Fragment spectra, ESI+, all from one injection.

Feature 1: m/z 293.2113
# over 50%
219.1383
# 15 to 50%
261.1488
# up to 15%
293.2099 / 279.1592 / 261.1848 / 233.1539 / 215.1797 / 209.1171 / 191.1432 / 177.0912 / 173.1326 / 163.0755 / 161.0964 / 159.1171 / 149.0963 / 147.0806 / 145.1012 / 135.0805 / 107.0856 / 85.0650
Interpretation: Main product ions: 219.1383 C14H19O2+, 177.0912 C11H13O2+, 163.0755 C10H11O2+, 85.0650 C5H9O+. Composition C18H29O3+; not identified further. RT = 625 s

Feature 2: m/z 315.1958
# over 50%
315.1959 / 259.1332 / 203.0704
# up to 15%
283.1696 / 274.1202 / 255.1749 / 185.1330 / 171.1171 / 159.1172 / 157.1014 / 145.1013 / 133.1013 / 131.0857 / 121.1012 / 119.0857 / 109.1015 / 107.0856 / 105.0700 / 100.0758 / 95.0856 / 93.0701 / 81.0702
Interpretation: Fragment formulas: 259.1332 C16H19O3+, 203.0704 C12H11O3+. Composition C20H27O3+; not identified further. RT = 626 s

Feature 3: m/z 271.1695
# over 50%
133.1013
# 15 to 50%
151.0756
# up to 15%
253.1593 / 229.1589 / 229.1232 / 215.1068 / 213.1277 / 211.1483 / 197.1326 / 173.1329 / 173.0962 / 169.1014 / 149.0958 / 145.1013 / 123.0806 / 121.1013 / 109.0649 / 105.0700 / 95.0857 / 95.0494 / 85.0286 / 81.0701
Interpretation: Main product ions: 151.0756 C9H11O2+, 133.1013 C10H13+. Composition C18H23O2+; not identified further. RT = 627 s

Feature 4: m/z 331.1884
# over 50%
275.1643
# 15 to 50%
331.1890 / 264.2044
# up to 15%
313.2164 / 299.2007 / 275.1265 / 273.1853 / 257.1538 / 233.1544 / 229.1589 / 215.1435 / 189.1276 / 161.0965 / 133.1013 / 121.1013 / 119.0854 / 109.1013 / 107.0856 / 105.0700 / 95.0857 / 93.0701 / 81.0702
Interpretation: Composition C18H28NaO4+; not identified further. Another ion of the same compound would help confirm this. RT = 628 s

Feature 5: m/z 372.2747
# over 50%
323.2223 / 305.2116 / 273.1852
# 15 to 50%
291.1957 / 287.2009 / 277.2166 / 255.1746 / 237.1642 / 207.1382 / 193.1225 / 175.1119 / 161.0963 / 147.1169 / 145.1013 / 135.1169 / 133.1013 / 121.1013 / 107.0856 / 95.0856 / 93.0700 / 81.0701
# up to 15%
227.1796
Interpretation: Peaks explained: 323.2223 C19H31O4+, 305.2116 C19H29O3+, 291.1957 C18H27O3+, 287.2009 C19H27O2+, 273.1852 C18H25O2+, 255.1746 C18H23O+. C20H38NO5+; most likely C20H34O5 as [M+NH4]+. No structure assigned. RT = 629 s

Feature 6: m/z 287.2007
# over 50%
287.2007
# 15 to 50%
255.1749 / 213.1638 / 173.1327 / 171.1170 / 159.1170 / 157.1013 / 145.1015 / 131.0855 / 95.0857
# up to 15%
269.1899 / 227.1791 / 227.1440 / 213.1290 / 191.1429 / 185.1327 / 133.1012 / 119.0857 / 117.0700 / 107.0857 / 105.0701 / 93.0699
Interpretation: Peaks explained: 213.1638 C16H21+, 171.1170 C13H15+. Composition C19H27O2+; not identified further. Co-elutes with scan 5, which gives this ion as a fragment: possibly formed in the source. RT = 630 s

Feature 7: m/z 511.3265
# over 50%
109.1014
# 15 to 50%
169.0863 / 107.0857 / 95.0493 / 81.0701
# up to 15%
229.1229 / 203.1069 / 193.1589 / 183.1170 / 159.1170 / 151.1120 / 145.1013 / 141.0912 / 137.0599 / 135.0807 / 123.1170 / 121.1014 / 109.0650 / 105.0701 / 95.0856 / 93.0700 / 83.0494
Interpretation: C28H47O8+; most likely C28H46O8 as [M+H]+. No structure assigned. RT = 630 s

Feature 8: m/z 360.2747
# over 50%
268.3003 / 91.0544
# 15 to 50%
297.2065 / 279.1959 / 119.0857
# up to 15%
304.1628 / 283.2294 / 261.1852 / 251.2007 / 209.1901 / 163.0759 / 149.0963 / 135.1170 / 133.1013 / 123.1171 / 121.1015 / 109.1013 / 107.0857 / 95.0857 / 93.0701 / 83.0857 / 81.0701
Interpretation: Composition C19H38NO5+; not identified further. RT = 631 s

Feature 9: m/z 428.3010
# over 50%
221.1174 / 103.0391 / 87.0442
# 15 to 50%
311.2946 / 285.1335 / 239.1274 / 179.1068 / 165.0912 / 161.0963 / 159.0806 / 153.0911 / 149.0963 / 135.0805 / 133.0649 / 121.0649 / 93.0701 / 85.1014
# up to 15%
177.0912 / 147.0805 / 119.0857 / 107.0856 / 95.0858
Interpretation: Peaks explained: 221.1174 C13H17O3+, 103.0391 C4H7O3+, 87.0442 C4H7O2+. Composition C23H42NO6+; not identified further. RT = 633 s

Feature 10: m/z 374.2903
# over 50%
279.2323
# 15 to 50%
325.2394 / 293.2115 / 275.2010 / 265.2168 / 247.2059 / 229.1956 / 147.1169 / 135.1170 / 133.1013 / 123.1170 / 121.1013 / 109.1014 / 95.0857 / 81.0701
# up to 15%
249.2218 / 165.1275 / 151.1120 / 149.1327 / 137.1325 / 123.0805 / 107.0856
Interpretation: Fragment formulas: 293.2115 C18H29O3+, 279.2323 C18H31O2+, 275.2010 C18H27O2+, 247.2059 C17H27O+, 229.1956 C17H25+, 81.0701 C6H9+. C20H40NO5+; most likely C20H36O5 as [M+NH4]+. No structure assigned. RT = 633 s

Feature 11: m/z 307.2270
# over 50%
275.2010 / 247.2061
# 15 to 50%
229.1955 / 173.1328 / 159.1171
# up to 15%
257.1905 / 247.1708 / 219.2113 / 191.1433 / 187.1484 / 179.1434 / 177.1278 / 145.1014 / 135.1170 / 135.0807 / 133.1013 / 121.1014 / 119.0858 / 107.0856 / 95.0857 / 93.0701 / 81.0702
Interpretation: Peaks explained: 275.2010 C18H27O2+, 247.2061 C17H27O+, 229.1955 C17H25+, 173.1328 C13H17+. C19H31O3+; most likely C19H30O3 as [M+H]+. No structure assigned. RT = 636 s

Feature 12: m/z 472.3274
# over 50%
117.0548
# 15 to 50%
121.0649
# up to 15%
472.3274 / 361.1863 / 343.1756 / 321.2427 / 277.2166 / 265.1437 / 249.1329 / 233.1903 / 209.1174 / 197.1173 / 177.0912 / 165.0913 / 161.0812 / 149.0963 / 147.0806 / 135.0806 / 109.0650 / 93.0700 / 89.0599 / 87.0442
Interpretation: C25H46NO7+; most likely C25H42O7 as [M+NH4]+. No structure assigned. Likely class: Benzene and substituted derivatives. RT = 638 s.
Possible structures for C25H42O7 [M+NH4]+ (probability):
- 0.21 COC(=O)COCCOCCOCCOCCOc1ccc(C(C)(C)CC(C)(C)C)cc1 (in silico)
- 0.04 CCCCCCCCc1ccc(OCCOCCOCCOCCOCC(=O)OC)cc1
- 0.75 not listed

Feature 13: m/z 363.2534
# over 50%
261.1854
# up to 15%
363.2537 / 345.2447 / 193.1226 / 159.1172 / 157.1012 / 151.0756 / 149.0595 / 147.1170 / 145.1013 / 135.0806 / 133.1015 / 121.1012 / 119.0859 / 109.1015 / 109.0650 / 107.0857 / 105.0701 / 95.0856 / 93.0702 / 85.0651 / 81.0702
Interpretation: Composition C22H35O4+; not identified further. RT = 639 s

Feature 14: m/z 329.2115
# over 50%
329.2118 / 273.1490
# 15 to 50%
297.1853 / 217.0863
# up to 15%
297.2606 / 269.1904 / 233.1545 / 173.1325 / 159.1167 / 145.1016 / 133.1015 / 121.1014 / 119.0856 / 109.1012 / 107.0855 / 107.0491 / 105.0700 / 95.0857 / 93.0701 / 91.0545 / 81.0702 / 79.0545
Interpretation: Composition C21H29O3+; not identified further. RT = 639 s

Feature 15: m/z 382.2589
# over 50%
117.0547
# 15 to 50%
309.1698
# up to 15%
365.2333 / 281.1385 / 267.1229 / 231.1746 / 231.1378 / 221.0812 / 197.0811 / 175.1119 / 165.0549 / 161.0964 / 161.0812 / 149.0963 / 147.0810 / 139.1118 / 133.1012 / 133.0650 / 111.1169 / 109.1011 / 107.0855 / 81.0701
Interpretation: Ion formula probably C21H36NO5+. RT = 640 s

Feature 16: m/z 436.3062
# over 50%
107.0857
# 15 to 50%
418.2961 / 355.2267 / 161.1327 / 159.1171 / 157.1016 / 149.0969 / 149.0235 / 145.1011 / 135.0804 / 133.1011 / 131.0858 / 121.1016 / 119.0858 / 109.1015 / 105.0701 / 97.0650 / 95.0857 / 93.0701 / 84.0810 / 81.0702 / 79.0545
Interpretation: Composition C25H42NO5+; not identified further. RT = 641 s

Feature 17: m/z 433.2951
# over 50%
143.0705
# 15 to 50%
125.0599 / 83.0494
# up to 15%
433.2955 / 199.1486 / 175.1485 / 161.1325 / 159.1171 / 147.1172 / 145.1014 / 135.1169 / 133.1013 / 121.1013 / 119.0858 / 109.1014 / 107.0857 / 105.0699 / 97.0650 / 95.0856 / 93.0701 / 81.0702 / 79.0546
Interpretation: Composition C26H41O5+; not identified further. RT = 641 s

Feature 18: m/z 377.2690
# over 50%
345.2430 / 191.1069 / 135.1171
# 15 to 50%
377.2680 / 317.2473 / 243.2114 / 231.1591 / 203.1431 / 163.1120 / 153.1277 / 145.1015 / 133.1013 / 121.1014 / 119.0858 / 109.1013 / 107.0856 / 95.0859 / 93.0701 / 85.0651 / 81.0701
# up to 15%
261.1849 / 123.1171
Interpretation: Assigned ions: 345.2430 C22H33O3+, 191.1069 C12H15O2+, 135.1171 C10H15+. Composition C23H37O4+; not identified further. RT = 642 s

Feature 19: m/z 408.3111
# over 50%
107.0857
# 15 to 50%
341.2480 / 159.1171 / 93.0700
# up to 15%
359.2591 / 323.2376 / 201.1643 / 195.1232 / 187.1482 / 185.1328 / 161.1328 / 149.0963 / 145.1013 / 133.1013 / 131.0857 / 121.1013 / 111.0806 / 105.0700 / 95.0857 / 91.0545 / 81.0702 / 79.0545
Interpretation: Composition C24H42NO4+; not identified further. RT = 642 s

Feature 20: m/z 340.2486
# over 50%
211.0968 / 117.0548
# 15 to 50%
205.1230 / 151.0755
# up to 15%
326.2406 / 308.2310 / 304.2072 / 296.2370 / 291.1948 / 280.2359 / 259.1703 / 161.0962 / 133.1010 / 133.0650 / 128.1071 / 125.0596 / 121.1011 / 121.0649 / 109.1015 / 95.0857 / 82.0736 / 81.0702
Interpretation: C19H34NO4+; most likely C19H30O4 as [M+NH4]+. No structure assigned. RT = 643 s.
Possible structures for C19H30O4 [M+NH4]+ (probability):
- 0.07 COC(=O)COCCOc1ccc(C(C)(C)CC(C)(C)C)cc1 (in silico)
- 0.03 methyl 2-[2-[4-(2-methylheptan-2-yl)phenoxy]ethoxy]acetate, CCCCCC(C)(C)c1ccc(OCCOCC(=O)OC)cc1
- 0.90 not listed

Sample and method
Source given for the study: Ocean Environmental Samples
Acquired on: Q Exactive
This injection: method: Q Exactive LC-MS
Title: 220420 PlumesBlooms EnvMetabOrbi
MassIVE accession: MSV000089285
